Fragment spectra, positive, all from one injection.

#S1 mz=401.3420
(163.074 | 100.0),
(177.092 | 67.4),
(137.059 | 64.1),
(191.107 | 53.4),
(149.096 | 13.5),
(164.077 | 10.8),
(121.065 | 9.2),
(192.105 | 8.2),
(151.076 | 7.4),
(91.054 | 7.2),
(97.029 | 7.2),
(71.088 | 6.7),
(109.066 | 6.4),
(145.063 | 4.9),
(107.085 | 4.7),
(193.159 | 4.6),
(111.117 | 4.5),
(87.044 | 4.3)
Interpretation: The ion is C27H45O2+. RT = 1543 s.
Peak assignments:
- 87.044 = C4H7O2+
- 91.054 = C7H7+
- 97.029 = C5H5O2+
- 107.085 = C8H11+
- 111.117 = C8H15+
- 121.065 = C8H9O+
- 137.059 = C8H9O2+
- 149.096 = C10H13O+
- 163.074 = C10H11O2+
- 191.107 = C12H15O2+
- 193.159 = C13H21O+

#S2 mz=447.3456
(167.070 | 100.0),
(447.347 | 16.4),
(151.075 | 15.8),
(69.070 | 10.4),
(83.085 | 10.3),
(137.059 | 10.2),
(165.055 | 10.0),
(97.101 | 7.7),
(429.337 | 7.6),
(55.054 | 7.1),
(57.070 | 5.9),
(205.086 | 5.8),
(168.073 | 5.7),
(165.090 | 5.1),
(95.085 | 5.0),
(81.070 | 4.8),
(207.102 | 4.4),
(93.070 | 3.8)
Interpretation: The ion is C28H47O4+. RT = 1528 s.
Peak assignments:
- 55.054 = C4H7+
- 57.070 = C4H9+
- 69.070 = C5H9+
- 81.070 = C6H9+
- 83.085 = C6H11+
- 95.085 = C7H11+
- 97.101 = C7H13+
- 137.059 = C8H9O2+
- 151.075 = C9H11O2+
- 165.055 = C9H9O3+
- 165.090 = C10H13O2+
- 167.070 = C9H11O3+
- 205.086 = C12H13O3+
- 429.337 = C28H45O3+
- 447.347 = C28H47O4+ (precursor)

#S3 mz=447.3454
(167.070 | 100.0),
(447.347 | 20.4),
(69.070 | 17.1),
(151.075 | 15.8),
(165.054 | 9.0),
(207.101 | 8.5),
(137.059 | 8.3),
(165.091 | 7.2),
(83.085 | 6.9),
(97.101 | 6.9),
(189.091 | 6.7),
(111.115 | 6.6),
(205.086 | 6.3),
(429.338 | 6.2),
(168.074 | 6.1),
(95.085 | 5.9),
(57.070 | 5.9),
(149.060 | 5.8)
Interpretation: The ion is C28H47O4+. RT = 1527 s.
Peak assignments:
- 57.070 = C4H9+
- 69.070 = C5H9+
- 83.085 = C6H11+
- 95.085 = C7H11+
- 97.101 = C7H13+
- 137.059 = C8H9O2+
- 149.060 = C9H9O2+
- 151.075 = C9H11O2+
- 165.054 = C9H9O3+
- 165.091 = C10H13O2+
- 167.070 = C9H11O3+
- 189.091 = C12H13O2+
- 205.086 = C12H13O3+
- 207.101 = C12H15O3+
- 429.338 = C28H45O3+
- 447.347 = C28H47O4+ (precursor)

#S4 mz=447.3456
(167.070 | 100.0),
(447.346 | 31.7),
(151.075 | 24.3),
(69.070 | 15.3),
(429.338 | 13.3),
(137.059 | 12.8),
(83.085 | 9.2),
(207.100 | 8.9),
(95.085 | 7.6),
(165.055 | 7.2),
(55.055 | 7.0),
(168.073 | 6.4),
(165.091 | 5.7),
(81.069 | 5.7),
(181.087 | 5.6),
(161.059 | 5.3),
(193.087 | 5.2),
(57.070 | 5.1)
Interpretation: The ion is C28H47O4+. RT = 1545 s.
Peak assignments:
- 55.055 = C4H7+
- 57.070 = C4H9+
- 69.070 = C5H9+
- 81.069 = C6H9+
- 83.085 = C6H11+
- 95.085 = C7H11+
- 137.059 = C8H9O2+
- 151.075 = C9H11O2+
- 161.059 = C10H9O2+
- 165.055 = C9H9O3+
- 165.091 = C10H13O2+
- 167.070 = C9H11O3+
- 429.338 = C28H45O3+
- 447.346 = C28H47O4+ (precursor)

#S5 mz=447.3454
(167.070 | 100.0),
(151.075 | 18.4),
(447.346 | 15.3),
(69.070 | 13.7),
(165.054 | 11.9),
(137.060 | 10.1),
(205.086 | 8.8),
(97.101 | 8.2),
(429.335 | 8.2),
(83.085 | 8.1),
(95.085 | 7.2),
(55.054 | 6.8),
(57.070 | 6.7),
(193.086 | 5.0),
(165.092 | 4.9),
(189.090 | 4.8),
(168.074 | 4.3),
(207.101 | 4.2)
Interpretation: The ion is C28H47O4+. RT = 1528 s.
Peak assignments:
- 55.054 = C4H7+
- 57.070 = C4H9+
- 69.070 = C5H9+
- 83.085 = C6H11+
- 95.085 = C7H11+
- 97.101 = C7H13+
- 137.060 = C8H9O2+
- 151.075 = C9H11O2+
- 165.054 = C9H9O3+
- 165.092 = C10H13O2+
- 167.070 = C9H11O3+
- 189.090 = C12H13O2+
- 193.086 = C11H13O3+
- 205.086 = C12H13O3+
- 207.101 = C12H15O3+
- 429.335 = C28H45O3+
- 447.346 = C28H47O4+ (precursor)

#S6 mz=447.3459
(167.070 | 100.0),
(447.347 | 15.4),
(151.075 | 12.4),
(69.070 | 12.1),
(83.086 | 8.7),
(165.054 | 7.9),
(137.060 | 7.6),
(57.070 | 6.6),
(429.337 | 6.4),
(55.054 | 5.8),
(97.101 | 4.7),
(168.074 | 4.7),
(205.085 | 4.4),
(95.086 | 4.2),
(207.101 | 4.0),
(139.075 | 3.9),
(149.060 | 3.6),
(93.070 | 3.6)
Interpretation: The ion is C28H47O4+. RT = 1531 s.
Peak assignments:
- 55.054 = C4H7+
- 57.070 = C4H9+
- 69.070 = C5H9+
- 83.086 = C6H11+
- 95.086 = C7H11+
- 97.101 = C7H13+
- 137.060 = C8H9O2+
- 151.075 = C9H11O2+
- 165.054 = C9H9O3+
- 167.070 = C9H11O3+
- 205.085 = C12H13O3+
- 429.337 = C28H45O3+
- 447.347 = C28H47O4+ (precursor)

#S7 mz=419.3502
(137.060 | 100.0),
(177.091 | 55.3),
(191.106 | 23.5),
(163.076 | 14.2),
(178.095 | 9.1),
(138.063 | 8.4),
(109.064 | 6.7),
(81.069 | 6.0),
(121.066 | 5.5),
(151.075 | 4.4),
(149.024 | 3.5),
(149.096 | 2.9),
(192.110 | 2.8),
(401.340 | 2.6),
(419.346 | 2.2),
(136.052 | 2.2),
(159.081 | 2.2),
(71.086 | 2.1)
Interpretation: The ion is C27H47O3+. RT = 1545 s.
Peak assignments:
- 81.069 = C6H9+
- 109.064 = C7H9O+
- 137.060 = C8H9O2+
- 151.075 = C9H11O2+
- 163.076 = C10H11O2+
- 177.091 = C11H13O2+
- 191.106 = C12H15O2+

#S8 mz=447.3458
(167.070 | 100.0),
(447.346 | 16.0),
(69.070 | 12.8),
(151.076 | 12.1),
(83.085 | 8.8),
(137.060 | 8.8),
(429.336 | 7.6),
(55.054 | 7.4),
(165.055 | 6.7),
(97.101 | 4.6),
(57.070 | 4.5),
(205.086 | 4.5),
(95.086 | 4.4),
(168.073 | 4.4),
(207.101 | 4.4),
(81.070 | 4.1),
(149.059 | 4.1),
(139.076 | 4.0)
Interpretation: The ion is C28H47O4+. RT = 1532 s.
Peak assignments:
- 55.054 = C4H7+
- 57.070 = C4H9+
- 69.070 = C5H9+
- 81.070 = C6H9+
- 83.085 = C6H11+
- 95.086 = C7H11+
- 97.101 = C7H13+
- 137.060 = C8H9O2+
- 139.076 = C8H11O2+
- 149.059 = C9H9O2+
- 151.076 = C9H11O2+
- 165.055 = C9H9O3+
- 167.070 = C9H11O3+
- 205.086 = C12H13O3+
- 207.101 = C12H15O3+
- 429.336 = C28H45O3+
- 447.346 = C28H47O4+ (precursor)

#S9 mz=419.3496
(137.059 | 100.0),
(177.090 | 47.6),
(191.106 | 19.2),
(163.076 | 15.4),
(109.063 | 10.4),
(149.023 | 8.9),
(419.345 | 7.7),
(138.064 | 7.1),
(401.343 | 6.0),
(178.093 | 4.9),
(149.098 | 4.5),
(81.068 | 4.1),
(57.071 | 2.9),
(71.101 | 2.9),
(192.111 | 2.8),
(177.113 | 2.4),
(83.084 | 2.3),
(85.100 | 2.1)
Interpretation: Likely formula C27H46O3 ([M+H]+, ion C27H47O3+). Class: Prenol lipids. RT = 1542 s.
Possible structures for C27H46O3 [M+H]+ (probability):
- Cc1cc(O)cc2c1OC(C)(CCCC(C)CCCC(C)CCCC(C)CO)CC2: 0.49
- something else: 0.51
Peak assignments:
- 137.059 = C8H9O2+
- 163.076 = C10H11O2+
- 177.090 = C11H13O2+
- 191.106 = C12H15O2+

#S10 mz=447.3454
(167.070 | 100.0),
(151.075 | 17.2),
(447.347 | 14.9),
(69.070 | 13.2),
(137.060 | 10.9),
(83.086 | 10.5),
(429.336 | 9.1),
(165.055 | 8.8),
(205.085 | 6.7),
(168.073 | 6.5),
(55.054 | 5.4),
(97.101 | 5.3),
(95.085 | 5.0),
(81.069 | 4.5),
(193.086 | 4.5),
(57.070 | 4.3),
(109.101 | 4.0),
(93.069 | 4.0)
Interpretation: The ion is C28H47O4+. RT = 1529 s.
Peak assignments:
- 55.054 = C4H7+
- 57.070 = C4H9+
- 69.070 = C5H9+
- 81.069 = C6H9+
- 83.086 = C6H11+
- 93.069 = C7H9+
- 95.085 = C7H11+
- 97.101 = C7H13+
- 109.101 = C8H13+
- 137.060 = C8H9O2+
- 151.075 = C9H11O2+
- 165.055 = C9H9O3+
- 167.070 = C9H11O3+
- 193.086 = C11H13O3+
- 205.085 = C12H13O3+
- 429.336 = C28H45O3+
- 447.347 = C28H47O4+ (precursor)

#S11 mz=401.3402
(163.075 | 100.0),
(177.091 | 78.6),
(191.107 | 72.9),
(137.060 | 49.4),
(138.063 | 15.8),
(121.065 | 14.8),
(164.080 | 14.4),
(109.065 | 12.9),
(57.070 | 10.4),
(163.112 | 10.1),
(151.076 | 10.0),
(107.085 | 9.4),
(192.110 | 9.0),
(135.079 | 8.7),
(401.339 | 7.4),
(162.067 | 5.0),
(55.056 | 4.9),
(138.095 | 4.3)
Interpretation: The ion is C27H45O2+. RT = 1545 s.
Peak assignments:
- 57.070 = C4H9+
- 107.085 = C8H11+
- 109.065 = C7H9O+
- 121.065 = C8H9O+
- 137.060 = C8H9O2+
- 151.076 = C9H11O2+
- 163.075 = C10H11O2+
- 163.112 = C11H15O+
- 177.091 = C11H13O2+
- 191.107 = C12H15O2+
- 401.339 = C27H45O2+ (precursor)

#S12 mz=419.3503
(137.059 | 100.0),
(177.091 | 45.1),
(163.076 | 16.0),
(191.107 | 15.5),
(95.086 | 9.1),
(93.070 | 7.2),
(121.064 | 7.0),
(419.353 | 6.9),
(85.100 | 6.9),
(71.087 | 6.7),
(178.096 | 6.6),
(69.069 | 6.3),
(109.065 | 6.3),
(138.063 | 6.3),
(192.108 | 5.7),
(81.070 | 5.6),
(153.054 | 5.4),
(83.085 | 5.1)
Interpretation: The ion is C27H47O3+. Class: Prenol lipids. RT = 1549 s.
Peak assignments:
- 69.069 = C5H9+
- 81.070 = C6H9+
- 83.085 = C6H11+
- 85.100 = C6H13+
- 93.070 = C7H9+
- 95.086 = C7H11+
- 109.065 = C7H9O+
- 121.064 = C8H9O+
- 137.059 = C8H9O2+
- 153.054 = C8H9O3+
- 177.091 = C11H13O2+
- 191.107 = C12H15O2+
- 419.353 = C27H47O3+ (precursor)

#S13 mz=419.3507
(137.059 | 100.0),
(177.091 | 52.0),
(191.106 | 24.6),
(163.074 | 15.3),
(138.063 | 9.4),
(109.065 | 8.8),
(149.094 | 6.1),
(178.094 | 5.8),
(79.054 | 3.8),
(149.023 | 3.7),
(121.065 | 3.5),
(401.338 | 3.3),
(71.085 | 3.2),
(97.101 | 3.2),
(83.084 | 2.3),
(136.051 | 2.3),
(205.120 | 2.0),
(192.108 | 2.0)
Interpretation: The ion is C27H47O3+. RT = 1544 s.
Peak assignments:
- 109.065 = C7H9O+
- 137.059 = C8H9O2+
- 163.074 = C10H11O2+
- 177.091 = C11H13O2+
- 191.106 = C12H15O2+

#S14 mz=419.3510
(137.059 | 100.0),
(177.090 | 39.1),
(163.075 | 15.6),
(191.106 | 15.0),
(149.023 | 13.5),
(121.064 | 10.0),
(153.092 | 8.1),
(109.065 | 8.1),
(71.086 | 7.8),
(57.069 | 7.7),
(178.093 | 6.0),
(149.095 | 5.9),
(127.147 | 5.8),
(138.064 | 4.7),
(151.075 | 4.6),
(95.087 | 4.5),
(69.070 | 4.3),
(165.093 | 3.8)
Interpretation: The ion is C27H47O3+. Class: Prenol lipids. RT = 1541 s.
Peak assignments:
- 57.069 = C4H9+
- 69.070 = C5H9+
- 71.086 = C5H11+
- 109.065 = C7H9O+
- 121.064 = C8H9O+
- 127.147 = C9H19+
- 137.059 = C8H9O2+
- 149.095 = C10H13O+
- 151.075 = C9H11O2+
- 163.075 = C10H11O2+
- 177.090 = C11H13O2+
- 191.106 = C12H15O2+

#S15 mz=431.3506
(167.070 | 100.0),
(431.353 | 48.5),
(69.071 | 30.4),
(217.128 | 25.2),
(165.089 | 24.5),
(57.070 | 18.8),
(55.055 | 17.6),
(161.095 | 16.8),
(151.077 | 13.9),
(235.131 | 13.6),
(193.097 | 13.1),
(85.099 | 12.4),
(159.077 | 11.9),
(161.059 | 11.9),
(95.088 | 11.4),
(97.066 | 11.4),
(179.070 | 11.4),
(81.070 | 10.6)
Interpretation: The ion is C28H47O3+. RT = 1538 s.
Peak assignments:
- 57.070 = C4H9+
- 69.071 = C5H9+
- 81.070 = C6H9+
- 161.059 = C10H9O2+
- 167.070 = C9H11O3+
- 179.070 = C10H11O3+
- 235.131 = C14H19O3+
- 431.353 = C28H47O3+ (precursor)

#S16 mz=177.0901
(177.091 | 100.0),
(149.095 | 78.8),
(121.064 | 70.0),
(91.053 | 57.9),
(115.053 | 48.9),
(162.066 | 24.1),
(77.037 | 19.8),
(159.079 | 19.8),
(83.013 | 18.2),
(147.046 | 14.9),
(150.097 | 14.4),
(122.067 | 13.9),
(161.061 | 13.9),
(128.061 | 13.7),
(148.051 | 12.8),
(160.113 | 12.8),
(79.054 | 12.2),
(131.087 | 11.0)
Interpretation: The ion is C11H13O2+. RT = 1545 s.
Possible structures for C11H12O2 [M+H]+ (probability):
- 3-(4-methoxyphenyl)-2-methylprop-2-enal, COc1ccc(C=C(C)C=O)cc1: 0.24
- 6-Methoxy-1-tetralone, COc1ccc2c(c1)CCCC2=O: 0.08
- 7-Methoxy-3,4-dihydro-1(2H)-naphthalenone, COc1ccc2c(c1)C(=O)CCC2: 0.05
- something else: 0.63
Peak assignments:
- 79.054 = C6H7+
- 83.013 = C4H3O2+
- 91.053 = C7H7+
- 115.053 = C9H7+
- 121.064 = C8H9O+
- 148.051 = C9H8O2+•
- 149.095 = C10H13O+
- 162.066 = C10H10O2+•
- 177.091 = C11H13O2+ (precursor)

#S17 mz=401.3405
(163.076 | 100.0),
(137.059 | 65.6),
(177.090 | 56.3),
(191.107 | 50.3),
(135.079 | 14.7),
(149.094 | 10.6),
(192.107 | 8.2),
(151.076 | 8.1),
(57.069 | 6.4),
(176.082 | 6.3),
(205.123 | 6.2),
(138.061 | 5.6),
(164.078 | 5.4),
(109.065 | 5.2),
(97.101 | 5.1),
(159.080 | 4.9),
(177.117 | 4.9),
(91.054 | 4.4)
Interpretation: The ion is C27H45O2+. RT = 1546 s.
Peak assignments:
- 57.069 = C4H9+
- 91.054 = C7H7+
- 97.101 = C7H13+
- 109.065 = C7H9O+
- 135.079 = C9H11O+
- 137.059 = C8H9O2+
- 159.080 = C11H11O+
- 163.076 = C10H11O2+
- 177.090 = C11H13O2+
- 191.107 = C12H15O2+
- 205.123 = C13H17O2+

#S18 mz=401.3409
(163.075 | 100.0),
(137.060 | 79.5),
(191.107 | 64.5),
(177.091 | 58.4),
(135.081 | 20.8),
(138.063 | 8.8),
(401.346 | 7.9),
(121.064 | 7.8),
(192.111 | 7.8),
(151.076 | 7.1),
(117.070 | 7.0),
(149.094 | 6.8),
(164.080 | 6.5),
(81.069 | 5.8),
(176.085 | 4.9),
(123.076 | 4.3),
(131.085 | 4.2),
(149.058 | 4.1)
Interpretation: The ion is C27H45O2+. RT = 1545 s.
Peak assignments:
- 81.069 = C6H9+
- 117.070 = C9H9+
- 121.064 = C8H9O+
- 131.085 = C10H11+
- 135.081 = C9H11O+
- 137.060 = C8H9O2+
- 151.076 = C9H11O2+
- 163.075 = C10H11O2+
- 177.091 = C11H13O2+
- 191.107 = C12H15O2+

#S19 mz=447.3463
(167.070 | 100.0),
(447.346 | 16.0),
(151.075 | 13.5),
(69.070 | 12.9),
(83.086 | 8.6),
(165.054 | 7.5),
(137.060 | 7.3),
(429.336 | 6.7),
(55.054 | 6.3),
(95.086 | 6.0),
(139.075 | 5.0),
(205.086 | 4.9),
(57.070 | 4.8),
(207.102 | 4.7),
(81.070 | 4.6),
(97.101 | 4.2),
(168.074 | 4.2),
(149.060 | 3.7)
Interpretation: The ion is C28H47O4+. RT = 1532 s.
Peak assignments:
- 55.054 = C4H7+
- 57.070 = C4H9+
- 69.070 = C5H9+
- 81.070 = C6H9+
- 83.086 = C6H11+
- 95.086 = C7H11+
- 97.101 = C7H13+
- 137.060 = C8H9O2+
- 139.075 = C8H11O2+
- 151.075 = C9H11O2+
- 165.054 = C9H9O3+
- 167.070 = C9H11O3+
- 205.086 = C12H13O3+
- 207.102 = C12H15O3+
- 429.336 = C28H45O3+
- 447.346 = C28H47O4+ (precursor)

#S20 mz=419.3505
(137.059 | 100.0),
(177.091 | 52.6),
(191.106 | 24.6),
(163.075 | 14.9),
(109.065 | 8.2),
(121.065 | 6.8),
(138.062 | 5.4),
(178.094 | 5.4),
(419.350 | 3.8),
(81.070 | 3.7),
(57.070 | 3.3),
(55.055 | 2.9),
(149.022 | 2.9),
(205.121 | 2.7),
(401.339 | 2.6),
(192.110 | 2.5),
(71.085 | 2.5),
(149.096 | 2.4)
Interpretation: The ion is C27H47O3+. RT = 1544 s.
Peak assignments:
- 109.065 = C7H9O+
- 121.065 = C8H9O+
- 137.059 = C8H9O2+
- 163.075 = C10H11O2+
- 177.091 = C11H13O2+
- 191.106 = C12H15O2+
- 419.350 = C27H47O3+ (precursor)

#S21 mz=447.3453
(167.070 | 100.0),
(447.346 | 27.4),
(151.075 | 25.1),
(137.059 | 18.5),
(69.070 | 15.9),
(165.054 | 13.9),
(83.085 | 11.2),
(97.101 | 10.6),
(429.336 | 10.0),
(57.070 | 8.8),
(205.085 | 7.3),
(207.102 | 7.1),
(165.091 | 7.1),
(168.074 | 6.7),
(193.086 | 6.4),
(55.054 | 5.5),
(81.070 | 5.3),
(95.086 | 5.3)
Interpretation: The ion is C28H47O4+. RT = 1554 s.
Peak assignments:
- 55.054 = C4H7+
- 57.070 = C4H9+
- 69.070 = C5H9+
- 81.070 = C6H9+
- 83.085 = C6H11+
- 95.086 = C7H11+
- 97.101 = C7H13+
- 137.059 = C8H9O2+
- 151.075 = C9H11O2+
- 165.054 = C9H9O3+
- 165.091 = C10H13O2+
- 167.070 = C9H11O3+
- 193.086 = C11H13O3+
- 205.085 = C12H13O3+
- 207.102 = C12H15O3+
- 429.336 = C28H45O3+
- 447.346 = C28H47O4+ (precursor)

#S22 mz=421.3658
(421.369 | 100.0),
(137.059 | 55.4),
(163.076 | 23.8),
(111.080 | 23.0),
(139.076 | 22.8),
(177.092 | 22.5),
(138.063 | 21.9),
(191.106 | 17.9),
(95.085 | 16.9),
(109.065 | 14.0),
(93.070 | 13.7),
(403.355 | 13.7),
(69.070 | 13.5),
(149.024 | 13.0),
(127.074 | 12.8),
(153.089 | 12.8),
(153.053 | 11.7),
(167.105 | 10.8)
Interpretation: The ion is C27H49O3+. RT = 1550 s.
Peak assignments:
- 69.070 = C5H9+
- 93.070 = C7H9+
- 95.085 = C7H11+
- 109.065 = C7H9O+
- 111.080 = C7H11O+
- 137.059 = C8H9O2+
- 139.076 = C8H11O2+
- 163.076 = C10H11O2+
- 177.092 = C11H13O2+
- 191.106 = C12H15O2+
- 403.355 = C27H47O2+
- 421.369 = C27H49O3+ (precursor)

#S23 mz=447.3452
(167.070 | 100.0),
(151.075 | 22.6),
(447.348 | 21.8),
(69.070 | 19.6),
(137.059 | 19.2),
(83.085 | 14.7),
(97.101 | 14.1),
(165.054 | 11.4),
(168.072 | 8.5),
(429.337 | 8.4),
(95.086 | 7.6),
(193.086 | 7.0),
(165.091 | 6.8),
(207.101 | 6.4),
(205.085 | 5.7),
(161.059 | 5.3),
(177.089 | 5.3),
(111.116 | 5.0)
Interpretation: The ion is C28H47O4+. RT = 1553 s.
Peak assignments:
- 69.070 = C5H9+
- 83.085 = C6H11+
- 95.086 = C7H11+
- 97.101 = C7H13+
- 111.116 = C8H15+
- 137.059 = C8H9O2+
- 151.075 = C9H11O2+
- 161.059 = C10H9O2+
- 165.054 = C9H9O3+
- 165.091 = C10H13O2+
- 167.070 = C9H11O3+
- 193.086 = C11H13O3+
- 205.085 = C12H13O3+
- 207.101 = C12H15O3+
- 429.337 = C28H45O3+
- 447.348 = C28H47O4+ (precursor)

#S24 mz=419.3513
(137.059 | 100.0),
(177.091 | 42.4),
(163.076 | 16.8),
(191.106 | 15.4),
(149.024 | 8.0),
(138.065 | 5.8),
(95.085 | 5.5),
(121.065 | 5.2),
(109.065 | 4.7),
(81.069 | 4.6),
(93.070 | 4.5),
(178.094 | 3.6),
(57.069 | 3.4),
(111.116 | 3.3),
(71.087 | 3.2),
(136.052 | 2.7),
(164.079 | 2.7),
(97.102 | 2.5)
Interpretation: Likely formula C27H46O3 ([M+H]+, ion C27H47O3+). RT = 1542 s.
Possible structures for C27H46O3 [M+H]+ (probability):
- Cc1cc(O)cc2c1OC(C)(CCCC(C)CCCC(C)CCCC(C)CO)CC2: 0.49
- something else: 0.51
Peak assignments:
- 81.069 = C6H9+
- 93.070 = C7H9+
- 95.085 = C7H11+
- 109.065 = C7H9O+
- 121.065 = C8H9O+
- 137.059 = C8H9O2+
- 163.076 = C10H11O2+
- 177.091 = C11H13O2+
- 191.106 = C12H15O2+

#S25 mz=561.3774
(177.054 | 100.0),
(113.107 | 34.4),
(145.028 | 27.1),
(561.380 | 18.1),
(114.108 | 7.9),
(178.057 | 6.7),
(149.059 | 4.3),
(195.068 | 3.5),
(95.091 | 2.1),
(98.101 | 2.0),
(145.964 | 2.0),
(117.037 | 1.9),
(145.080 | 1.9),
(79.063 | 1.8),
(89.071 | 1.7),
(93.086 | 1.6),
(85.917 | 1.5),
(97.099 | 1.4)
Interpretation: No annotation. RT = 1546 s

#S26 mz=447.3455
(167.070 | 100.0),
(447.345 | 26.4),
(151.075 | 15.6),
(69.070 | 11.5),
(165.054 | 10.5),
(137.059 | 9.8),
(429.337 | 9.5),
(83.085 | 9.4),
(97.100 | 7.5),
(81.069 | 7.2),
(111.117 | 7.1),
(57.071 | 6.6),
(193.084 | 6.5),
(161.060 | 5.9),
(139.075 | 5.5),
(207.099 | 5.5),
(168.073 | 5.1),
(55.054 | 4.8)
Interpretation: The ion is C28H47O4+. RT = 1544 s.
Peak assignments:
- 55.054 = C4H7+
- 69.070 = C5H9+
- 81.069 = C6H9+
- 83.085 = C6H11+
- 97.100 = C7H13+
- 111.117 = C8H15+
- 137.059 = C8H9O2+
- 139.075 = C8H11O2+
- 151.075 = C9H11O2+
- 161.060 = C10H9O2+
- 165.054 = C9H9O3+
- 167.070 = C9H11O3+
- 429.337 = C28H45O3+
- 447.345 = C28H47O4+ (precursor)

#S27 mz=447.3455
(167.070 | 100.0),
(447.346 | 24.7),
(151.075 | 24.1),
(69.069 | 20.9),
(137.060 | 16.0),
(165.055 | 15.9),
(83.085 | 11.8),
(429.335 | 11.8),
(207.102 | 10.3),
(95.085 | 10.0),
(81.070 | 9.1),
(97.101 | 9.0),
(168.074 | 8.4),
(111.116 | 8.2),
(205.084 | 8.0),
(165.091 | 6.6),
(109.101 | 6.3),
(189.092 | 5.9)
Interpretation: The ion is C28H47O4+. RT = 1554 s.
Peak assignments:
- 69.069 = C5H9+
- 81.070 = C6H9+
- 83.085 = C6H11+
- 95.085 = C7H11+
- 97.101 = C7H13+
- 109.101 = C8H13+
- 111.116 = C8H15+
- 137.060 = C8H9O2+
- 151.075 = C9H11O2+
- 165.055 = C9H9O3+
- 165.091 = C10H13O2+
- 167.070 = C9H11O3+
- 207.102 = C12H15O3+
- 429.335 = C28H45O3+
- 447.346 = C28H47O4+ (precursor)

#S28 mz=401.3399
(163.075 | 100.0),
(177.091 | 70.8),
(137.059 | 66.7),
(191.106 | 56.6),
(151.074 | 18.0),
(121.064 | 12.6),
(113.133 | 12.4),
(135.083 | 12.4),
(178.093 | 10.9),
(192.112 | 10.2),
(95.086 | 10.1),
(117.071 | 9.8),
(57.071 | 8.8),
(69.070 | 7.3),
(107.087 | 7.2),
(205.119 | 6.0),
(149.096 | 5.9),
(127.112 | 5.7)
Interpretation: The ion is C27H45O2+. RT = 1542 s.
Peak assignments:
- 69.070 = C5H9+
- 95.086 = C7H11+
- 113.133 = C8H17+
- 121.064 = C8H9O+
- 127.112 = C8H15O+
- 137.059 = C8H9O2+
- 149.096 = C10H13O+
- 151.074 = C9H11O2+
- 163.075 = C10H11O2+
- 177.091 = C11H13O2+
- 191.106 = C12H15O2+

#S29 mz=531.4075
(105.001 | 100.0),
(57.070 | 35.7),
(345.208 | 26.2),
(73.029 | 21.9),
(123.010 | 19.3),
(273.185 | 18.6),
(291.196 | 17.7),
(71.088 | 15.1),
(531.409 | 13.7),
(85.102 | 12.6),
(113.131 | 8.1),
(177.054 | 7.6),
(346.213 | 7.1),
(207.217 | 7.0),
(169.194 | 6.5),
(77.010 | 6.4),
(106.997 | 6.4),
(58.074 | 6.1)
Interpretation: Likely formula C30H58O5S ([M+H]+, ion C30H59O5S+). RT = 1537 s.
Possible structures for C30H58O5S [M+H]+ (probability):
- Didodecyl 3,3'-sulphinylbispropionate, CCCCCCCCCCCCOC(=O)CC[S+]([O-])CCC(=O)OCCCCCCCCCCCC: 0.30
- CCCCCCCCCCCCOC(=O)CCSCCC(=O)OCCCCCCC(O)CCCCC: 0.04
- CCCCCCCCCCCCOC(=O)CCSCC(O)C(=O)OCCCCCCCCCCCC: 0.03
- CCCCCCCCCCCCOC(=O)CCSCCC(=O)OCCCCCCCCCCCCO (in silico): 0.03
- something else: 0.60
Peak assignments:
- 57.070 = C4H9+
- 73.029 = C3H5O2+
- 85.102 = C6H13+
- 105.001 = C3H5O2S+
- 106.997 = C2H3O5+
- 123.010 = C3H7O3S+
- 169.194 = C12H25+
- 273.185 = C18H25O2+
- 291.196 = C18H27O3+
- 345.208 = C18H33O4S+
- 531.409 = C30H59O5S+ (precursor)

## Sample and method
Organism or sample type: Nepenthes x ventrata
Instrument: Bruker Daltonics maXis series
Study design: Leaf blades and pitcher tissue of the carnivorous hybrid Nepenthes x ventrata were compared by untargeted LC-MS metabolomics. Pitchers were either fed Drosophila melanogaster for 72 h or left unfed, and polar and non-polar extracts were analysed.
Method: concentrated injection, positive mode
Time: 72 h
Material: leaf blade
Extract: polar (methanol buffer)
Treatment: untreated (no prey)
Study: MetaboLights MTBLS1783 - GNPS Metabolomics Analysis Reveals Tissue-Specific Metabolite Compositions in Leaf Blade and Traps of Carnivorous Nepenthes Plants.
Keywords: GNPS Metabolomics MetaboLights
MassIVE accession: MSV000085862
